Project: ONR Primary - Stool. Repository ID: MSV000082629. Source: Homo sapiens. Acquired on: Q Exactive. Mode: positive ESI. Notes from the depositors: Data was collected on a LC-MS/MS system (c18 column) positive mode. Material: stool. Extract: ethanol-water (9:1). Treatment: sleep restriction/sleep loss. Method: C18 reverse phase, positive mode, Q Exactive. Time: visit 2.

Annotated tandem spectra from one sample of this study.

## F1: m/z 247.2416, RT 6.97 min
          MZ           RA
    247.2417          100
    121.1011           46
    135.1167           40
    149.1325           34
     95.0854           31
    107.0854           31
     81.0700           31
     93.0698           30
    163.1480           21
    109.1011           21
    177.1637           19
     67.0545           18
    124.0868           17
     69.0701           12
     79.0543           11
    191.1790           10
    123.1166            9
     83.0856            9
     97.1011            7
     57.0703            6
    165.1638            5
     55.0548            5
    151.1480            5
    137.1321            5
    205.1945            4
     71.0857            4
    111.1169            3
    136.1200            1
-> The ion is C18H31+.
Assigned peaks: m/z 55.0548 C4H7+ | m/z 57.0703 C4H9+ | m/z 67.0545 C5H7+ | m/z 69.0701 C5H9+ | m/z 71.0857 C5H11+ | m/z 79.0543 C6H7+ | m/z 81.0700 C6H9+ | m/z 83.0856 C6H11+ | m/z 93.0698 C7H9+ | m/z 95.0854 C7H11+ | m/z 97.1011 C7H13+ | m/z 107.0854 C8H11+ | m/z 109.1011 C8H13+ | m/z 111.1169 C8H15+ | m/z 121.1011 C9H13+ | m/z 123.1166 C9H15+ | m/z 135.1167 C10H15+ | m/z 137.1321 C10H17+ | m/z 149.1325 C11H17+ (C7H14 lost) | m/z 151.1480 C11H19+ (C7H12 lost) | m/z 163.1480 C12H19+ (C6H12 lost) | m/z 165.1638 C12H21+ (C6H10 lost) | m/z 177.1637 C13H21+ (C5H10 lost) | m/z 191.1790 C14H23+ (C4H8 lost) | m/z 205.1945 C15H25+ (C3H6 lost) | m/z 247.2417 precursor

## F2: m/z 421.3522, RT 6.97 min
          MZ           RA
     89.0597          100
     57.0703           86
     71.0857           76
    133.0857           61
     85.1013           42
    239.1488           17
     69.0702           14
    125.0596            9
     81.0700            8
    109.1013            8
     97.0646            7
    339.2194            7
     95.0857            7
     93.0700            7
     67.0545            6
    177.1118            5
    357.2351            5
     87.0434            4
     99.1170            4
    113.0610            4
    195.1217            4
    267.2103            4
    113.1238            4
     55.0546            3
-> Likely formula C23H48O6 ([M+H]+, ion C23H49O6+). Likely class: Organooxygen compounds.
Possible structures for C23H48O6 [M+H]+ (probability): 2-[2-[2-[2-(2-tridecoxyethoxy)ethoxy]ethoxy]ethoxy]ethanol, CCCCCCCCCCCCCOCCOCCOCCOCCOCCO (30%) | other (70%)
Assigned peaks: m/z 57.0703 C4H9+ | m/z 67.0545 C5H7+ | m/z 69.0702 C5H9+ | m/z 71.0857 C5H11+ | m/z 81.0700 C6H9+ | m/z 85.1013 C6H13+ | m/z 87.0434 C4H7O2+ | m/z 93.0700 C7H9+ | m/z 95.0857 C7H11+ | m/z 97.0646 C6H9O+ | m/z 99.1170 C7H15+ | m/z 109.1013 C8H13+ | m/z 125.0596 C7H9O2+ | m/z 239.1488 C10H23O6+

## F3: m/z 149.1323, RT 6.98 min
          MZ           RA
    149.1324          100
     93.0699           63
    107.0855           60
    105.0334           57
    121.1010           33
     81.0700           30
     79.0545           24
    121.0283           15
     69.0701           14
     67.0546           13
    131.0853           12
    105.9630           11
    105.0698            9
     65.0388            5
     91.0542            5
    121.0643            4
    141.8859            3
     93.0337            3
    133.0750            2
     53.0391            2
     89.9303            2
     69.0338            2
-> The ion is C11H17+.
Assigned peaks: m/z 65.0388 C5H5+ (C6H12 lost) | m/z 67.0546 C5H7+ (C6H10 lost) | m/z 69.0701 C5H9+ (C6H8 lost) | m/z 79.0545 C6H7+ (C5H10 lost) | m/z 81.0700 C6H9+ (C5H8 lost) | m/z 91.0542 C7H7+ (C4H10 lost) | m/z 93.0699 C7H9+ (C4H8 lost) | m/z 105.0698 C8H9+ (C3H8 lost) | m/z 107.0855 C8H11+ (C3H6 lost) | m/z 121.1010 C9H13+ (C2H4 lost) | m/z 149.1324 precursor

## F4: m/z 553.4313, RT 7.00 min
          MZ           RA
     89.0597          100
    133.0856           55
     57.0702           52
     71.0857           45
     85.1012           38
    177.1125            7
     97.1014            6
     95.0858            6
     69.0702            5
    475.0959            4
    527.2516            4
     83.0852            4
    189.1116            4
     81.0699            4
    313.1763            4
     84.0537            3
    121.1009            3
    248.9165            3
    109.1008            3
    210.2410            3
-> Likely formula C29H60O9 ([M+H]+, ion C29H61O9+). Likely class: Organooxygen compounds.
Possible structures for C29H60O9 [M+H]+ (probability): CCCCCCCCCCCCCOCCOCCOCCOCCOCCOCCOCCOCCO (27%) | CCCCCCC(C)CCCCCOCCOCCOCCOCCOCCOCCOCCOCCO (in silico) (3%) | other (70%)
Assigned peaks: m/z 57.0702 C4H9+ | m/z 69.0702 C5H9+ | m/z 71.0857 C5H11+ | m/z 85.1012 C6H13+ | m/z 89.0597 C4H9O2+ | m/z 95.0858 C7H11+ | m/z 97.1014 C7H13+ | m/z 133.0856 C6H13O3+ | m/z 177.1125 C8H17O4+

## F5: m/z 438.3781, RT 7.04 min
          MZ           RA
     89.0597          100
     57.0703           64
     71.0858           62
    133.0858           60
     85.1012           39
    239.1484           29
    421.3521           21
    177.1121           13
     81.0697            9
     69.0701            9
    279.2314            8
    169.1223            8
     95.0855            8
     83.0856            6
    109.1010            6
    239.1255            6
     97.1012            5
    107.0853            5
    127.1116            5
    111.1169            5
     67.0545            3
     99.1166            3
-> Likely formula C23H48O6 ([M+NH4]+, ion C23H52NO6+). Likely class: Organooxygen compounds.
Possible structures for C23H48O6 [M+NH4]+ (probability): 2-[2-[2-[2-(2-tridecoxyethoxy)ethoxy]ethoxy]ethoxy]ethanol, CCCCCCCCCCCCCOCCOCCOCCOCCOCCO (30%) | other (70%)
Assigned peaks: m/z 57.0703 C4H9+ | m/z 69.0701 C5H9+ | m/z 71.0858 C5H11+ | m/z 81.0697 C6H9+ | m/z 83.0856 C6H11+ | m/z 85.1012 C6H13+ | m/z 95.0855 C7H11+ | m/z 97.1012 C7H13+ | m/z 107.0853 C8H11+ | m/z 109.1010 C8H13+ | m/z 111.1169 C8H15+ | m/z 127.1116 C8H15O+ | m/z 169.1223 C10H17O2+ | m/z 239.1484 C10H23O6+ | m/z 421.3521 C23H49O6+ (NH3 lost)

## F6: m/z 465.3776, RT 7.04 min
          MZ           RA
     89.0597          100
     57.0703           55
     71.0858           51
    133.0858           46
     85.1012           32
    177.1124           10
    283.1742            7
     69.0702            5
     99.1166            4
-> Likely formula C25H52O7 ([M+H]+, ion C25H53O7+). Likely class: Organooxygen compounds.
Possible structures for C25H52O7 [M+H]+ (probability): CCCCCCCCCCCCCOCCOCCOCCOCCOCCOCCO (30%) | CC(C)CCCCCCCCCCOCCOCCOCCOCCOCCOCCO (12%) | other (58%)
Assigned peaks: m/z 57.0703 C4H9+ | m/z 69.0702 C5H9+ | m/z 71.0858 C5H11+ | m/z 85.1012 C6H13+ | m/z 99.1166 C7H15+ | m/z 283.1742 C12H27O7+

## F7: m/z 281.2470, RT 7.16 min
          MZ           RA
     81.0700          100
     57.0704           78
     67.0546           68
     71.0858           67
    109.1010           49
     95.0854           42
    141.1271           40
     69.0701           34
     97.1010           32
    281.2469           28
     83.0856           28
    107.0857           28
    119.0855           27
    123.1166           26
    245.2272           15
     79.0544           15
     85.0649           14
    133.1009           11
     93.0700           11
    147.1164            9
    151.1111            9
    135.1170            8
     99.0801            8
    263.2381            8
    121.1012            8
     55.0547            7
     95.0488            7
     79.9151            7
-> The ion is C18H33O2+. Likely class: Fatty Acyls.
Assigned peaks: m/z 55.0547 C4H7+ | m/z 57.0704 C4H9+ | m/z 67.0546 C5H7+ | m/z 69.0701 C5H9+ | m/z 71.0858 C5H11+ | m/z 79.0544 C6H7+ | m/z 81.0700 C6H9+ | m/z 83.0856 C6H11+ | m/z 85.0649 C5H9O+ | m/z 93.0700 C7H9+ | m/z 95.0488 C6H7O+ | m/z 95.0854 C7H11+ | m/z 97.1010 C7H13+ | m/z 99.0801 C6H11O+ | m/z 107.0857 C8H11+ | m/z 109.1010 C8H13+ | m/z 119.0855 C9H11+ | m/z 121.1012 C9H13+ | m/z 123.1166 C9H15+ | m/z 133.1009 C10H13+ | m/z 135.1170 C10H15+ | m/z 141.1271 C9H17O+ | m/z 147.1164 C11H15+ | m/z 151.1111 C10H15O+ | m/z 245.2272 C18H29+ (2 H2O lost) | m/z 281.2469 precursor

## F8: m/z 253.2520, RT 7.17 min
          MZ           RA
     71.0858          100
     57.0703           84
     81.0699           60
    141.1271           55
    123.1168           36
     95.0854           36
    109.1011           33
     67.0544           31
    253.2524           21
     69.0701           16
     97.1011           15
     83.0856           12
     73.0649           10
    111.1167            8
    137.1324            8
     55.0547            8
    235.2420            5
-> The ion is C17H33O+. Likely class: Fatty Acyls.
Assigned peaks: m/z 55.0547 C4H7+ | m/z 57.0703 C4H9+ | m/z 67.0544 C5H7+ | m/z 69.0701 C5H9+ | m/z 71.0858 C5H11+ | m/z 73.0649 C4H9O+ | m/z 81.0699 C6H9+ | m/z 83.0856 C6H11+ | m/z 95.0854 C7H11+ | m/z 97.1011 C7H13+ | m/z 109.1011 C8H13+ | m/z 111.1167 C8H15+ | m/z 123.1168 C9H15+ | m/z 137.1324 C10H17+ | m/z 141.1271 C9H17O+ | m/z 235.2420 C17H31+ (H2O lost) | m/z 253.2524 precursor

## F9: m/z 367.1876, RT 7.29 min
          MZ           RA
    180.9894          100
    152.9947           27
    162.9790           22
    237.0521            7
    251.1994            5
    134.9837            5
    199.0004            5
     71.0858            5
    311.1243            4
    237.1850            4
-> Likely formula C16H31O7P ([M+H]+, ion C16H32O7P+). Likely class: Organic phosphonic acids and derivatives.
Possible structures for C16H31O7P [M+H]+ (probability): CCCCOC(=O)CC(C(=O)O)P(=O)(OCCCC)OCCCC (in silico) (7%) | CCCCOC(=O)CC(C(=O)OCCCC)P(=O)(OCC)OCC (in silico) (5%) | other (88%)
Assigned peaks: m/z 71.0858 C5H11+ | m/z 134.9837 C3H4O4P+ | m/z 152.9947 C3H6O5P+ | m/z 162.9790 C4H4O5P+ | m/z 180.9894 C4H6O6P+ | m/z 199.0004 C4H8O7P+ | m/z 237.0521 C8H14O6P+

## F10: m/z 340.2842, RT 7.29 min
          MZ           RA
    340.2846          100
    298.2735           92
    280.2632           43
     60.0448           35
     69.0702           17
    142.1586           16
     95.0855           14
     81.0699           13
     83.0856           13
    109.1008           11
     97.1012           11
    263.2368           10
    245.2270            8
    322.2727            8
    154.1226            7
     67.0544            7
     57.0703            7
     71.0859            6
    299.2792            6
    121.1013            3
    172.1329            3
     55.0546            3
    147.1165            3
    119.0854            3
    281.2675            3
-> Likely formula C20H37NO3 ([M+H]+, ion C20H38NO3+). Likely class: Fatty Acyls.
Assigned peaks: m/z 57.0703 C4H9+ | m/z 60.0448 C2H6NO+ | m/z 67.0544 C5H7+ | m/z 69.0702 C5H9+ | m/z 71.0859 C5H11+ | m/z 81.0699 C6H9+ | m/z 83.0856 C6H11+ | m/z 95.0855 C7H11+ | m/z 97.1012 C7H13+ | m/z 109.1008 C8H13+ | m/z 142.1586 C9H20N+ | m/z 154.1226 C9H16NO+ | m/z 245.2270 C18H29+ (C2H9NO3 lost) | m/z 263.2368 C18H31O+ (C2H7NO2 lost) | m/z 280.2632 C18H34NO+ (C2H4O2 lost) | m/z 298.2735 C18H36NO2+ (C2H2O lost) | m/z 340.2846 precursor

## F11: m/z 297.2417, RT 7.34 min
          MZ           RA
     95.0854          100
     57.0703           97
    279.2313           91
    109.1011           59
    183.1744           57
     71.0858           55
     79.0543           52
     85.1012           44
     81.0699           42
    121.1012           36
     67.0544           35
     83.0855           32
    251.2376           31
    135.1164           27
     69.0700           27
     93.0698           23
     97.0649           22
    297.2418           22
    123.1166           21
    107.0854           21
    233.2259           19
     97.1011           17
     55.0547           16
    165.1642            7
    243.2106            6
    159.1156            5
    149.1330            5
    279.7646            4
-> The ion is C18H33O3+.
Assigned peaks: m/z 55.0547 C4H7+ | m/z 57.0703 C4H9+ | m/z 67.0544 C5H7+ | m/z 69.0700 C5H9+ | m/z 71.0858 C5H11+ | m/z 79.0543 C6H7+ | m/z 81.0699 C6H9+ | m/z 83.0855 C6H11+ | m/z 85.1012 C6H13+ | m/z 93.0698 C7H9+ | m/z 95.0854 C7H11+ | m/z 97.0649 C6H9O+ | m/z 97.1011 C7H13+ | m/z 107.0854 C8H11+ | m/z 109.1011 C8H13+ | m/z 121.1012 C9H13+ | m/z 123.1166 C9H15+ | m/z 135.1164 C10H15+ | m/z 149.1330 C11H17+ | m/z 165.1642 C12H21+ | m/z 183.1744 C12H23O+ | m/z 233.2259 C17H29+ (CH2O2 + H2O lost) | m/z 243.2106 C18H27+ (3 H2O lost) | m/z 251.2376 C17H31O+ (CH2O2 lost) | m/z 279.2313 C18H31O2+ (H2O lost) | m/z 297.2418 precursor

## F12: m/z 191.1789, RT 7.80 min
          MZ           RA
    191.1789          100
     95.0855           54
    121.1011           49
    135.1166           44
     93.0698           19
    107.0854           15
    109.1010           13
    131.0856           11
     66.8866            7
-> The ion is C14H23+.
Assigned peaks: m/z 93.0698 C7H9+ (C7H14 lost) | m/z 95.0855 C7H11+ (C7H12 lost) | m/z 107.0854 C8H11+ (C6H12 lost) | m/z 109.1010 C8H13+ (C6H10 lost) | m/z 121.1011 C9H13+ (C5H10 lost) | m/z 135.1166 C10H15+ (C4H8 lost) | m/z 191.1789 precursor

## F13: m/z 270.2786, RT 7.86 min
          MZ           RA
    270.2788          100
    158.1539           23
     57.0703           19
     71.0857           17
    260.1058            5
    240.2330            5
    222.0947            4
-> Likely formula C17H35NO ([M+H]+, ion C17H36NO+).
Possible structures for C17H35NO [M+H]+ (probability): N,N-bis(2-ethylhexyl)formamide, CCCCC(CC)CN(C=O)CC(CC)CCCC (28%) | N,N-dioctylformamide, CCCCCCCCN(C=O)CCCCCCCC (6%) | N-octylnonanamide, CCCCCCCCNC(=O)CCCCCCCC (4%) | other (62%)
Assigned peaks: m/z 57.0703 C4H9+ | m/z 71.0857 C5H11+ | m/z 158.1539 C9H20NO+ | m/z 240.2330 C15H30NO+ (C2H6 lost) | m/z 270.2788 precursor

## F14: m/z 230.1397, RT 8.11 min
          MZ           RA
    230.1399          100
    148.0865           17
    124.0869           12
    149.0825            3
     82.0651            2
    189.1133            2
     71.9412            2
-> The ion is C12H16N5+. Likely class: Diazines.
Assigned peaks: m/z 82.0651 C5H8N+ | m/z 124.0869 C6H10N3+ | m/z 148.0865 C8H10N3+ (C4H6N2 lost) | m/z 149.0825 C7H9N4+ (C5H7N lost) | m/z 189.1133 C10H13N4+ (C2H3N lost) | m/z 230.1399 precursor

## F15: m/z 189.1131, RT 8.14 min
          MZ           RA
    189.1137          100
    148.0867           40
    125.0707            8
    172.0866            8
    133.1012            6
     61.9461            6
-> The ion is C10H13N4+. May be an in-source fragment.
Assigned peaks: m/z 148.0867 C8H10N3+ (C2H3N lost) | m/z 172.0866 C10H10N3+ (NH3 lost) | m/z 189.1137 precursor

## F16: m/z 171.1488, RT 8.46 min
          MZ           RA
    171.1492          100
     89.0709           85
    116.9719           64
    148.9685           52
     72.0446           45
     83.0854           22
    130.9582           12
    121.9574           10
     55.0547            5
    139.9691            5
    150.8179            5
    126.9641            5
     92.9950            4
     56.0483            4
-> Likely formula C9H18N2O ([M+H]+, ion C9H19N2O+).
Possible structures for C9H18N2O [M+H]+ (probability): 3-Cyclohexyl-1,1-dimethylurea, CN(C)C(=O)NC1CCCCC1 (30%) | other (70%)
Assigned peaks: m/z 55.0547 C4H7+ | m/z 72.0446 C3H6NO+ (C6H13N lost) | m/z 83.0854 C6H11+ (C3H8N2O lost) | m/z 89.0709 C3H9N2O+ (C6H10 lost) | m/z 171.1492 precursor

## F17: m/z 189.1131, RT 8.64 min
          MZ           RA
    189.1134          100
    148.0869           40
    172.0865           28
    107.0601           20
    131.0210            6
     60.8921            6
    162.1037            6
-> The ion is C10H13N4+.
Assigned peaks: m/z 107.0601 C6H7N2+ (C4H6N2 lost) | m/z 148.0869 C8H10N3+ (C2H3N lost) | m/z 172.0865 C10H10N3+ (NH3 lost) | m/z 189.1134 precursor

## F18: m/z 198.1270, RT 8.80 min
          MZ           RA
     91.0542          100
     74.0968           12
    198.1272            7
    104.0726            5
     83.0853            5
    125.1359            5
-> The ion is C14H16N+.
Assigned peaks: m/z 83.0853 C6H11+ | m/z 91.0542 C7H7+ | m/z 198.1272 precursor

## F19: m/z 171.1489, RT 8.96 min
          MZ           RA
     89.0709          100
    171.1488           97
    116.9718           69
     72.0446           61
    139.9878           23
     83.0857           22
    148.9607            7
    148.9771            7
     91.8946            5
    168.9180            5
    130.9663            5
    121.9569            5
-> Likely formula C9H18N2O ([M+H]+, ion C9H19N2O+).
Possible structures for C9H18N2O [M+H]+ (probability): 3-Cyclohexyl-1,1-dimethylurea, CN(C)C(=O)NC1CCCCC1 (50%) | other (50%)
Assigned peaks: m/z 72.0446 C3H6NO+ (C6H13N lost) | m/z 83.0857 C6H11+ (C3H8N2O lost) | m/z 89.0709 C3H9N2O+ (C6H10 lost) | m/z 171.1488 precursor

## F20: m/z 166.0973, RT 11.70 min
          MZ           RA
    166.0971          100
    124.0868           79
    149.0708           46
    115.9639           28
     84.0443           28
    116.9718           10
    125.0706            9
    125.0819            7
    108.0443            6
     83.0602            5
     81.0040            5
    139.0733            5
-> The ion is C8H12N3O+.
Assigned peaks: m/z 83.0602 C4H7N2+ (C4H5NO lost) | m/z 84.0443 C4H6NO+ (C4H6N2 lost) | m/z 108.0443 C6H6NO+ (C2H6N2 lost) | m/z 124.0868 C6H10N3+ (C2H2O lost) | m/z 125.0706 C6H9N2O+ (C2H3N lost) | m/z 149.0708 C8H9N2O+ (NH3 lost) | m/z 166.0971 precursor

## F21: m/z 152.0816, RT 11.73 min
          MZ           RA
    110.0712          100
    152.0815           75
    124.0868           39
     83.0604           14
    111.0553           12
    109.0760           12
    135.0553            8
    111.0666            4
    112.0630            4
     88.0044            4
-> The ion is C7H10N3O+.
Assigned peaks: m/z 83.0604 C4H7N2+ (C3H3NO lost) | m/z 109.0760 C6H9N2+ (HNCO lost) | m/z 110.0712 C5H8N3+ (C2H2O lost) | m/z 111.0553 C5H7N2O+ (C2H3N lost) | m/z 124.0868 C6H10N3+ (CO lost) | m/z 135.0553 C7H7N2O+ (NH3 lost) | m/z 152.0815 precursor

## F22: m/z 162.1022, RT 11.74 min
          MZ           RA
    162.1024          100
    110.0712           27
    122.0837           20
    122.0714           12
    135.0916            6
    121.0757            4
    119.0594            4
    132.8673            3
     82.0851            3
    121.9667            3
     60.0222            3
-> The ion is C9H12N3+. May be an in-source fragment.
Assigned peaks: m/z 110.0712 C5H8N3+ (C4H4 lost) | m/z 119.0594 C7H7N2+ (C2H5N lost) | m/z 121.0757 C7H9N2+ (C2H3N lost) | m/z 122.0714 C6H8N3+ (C3H4 lost) | m/z 122.0837 C7H10N2+• | m/z 135.0916 C8H11N2+ (HCN lost) | m/z 162.1024 precursor
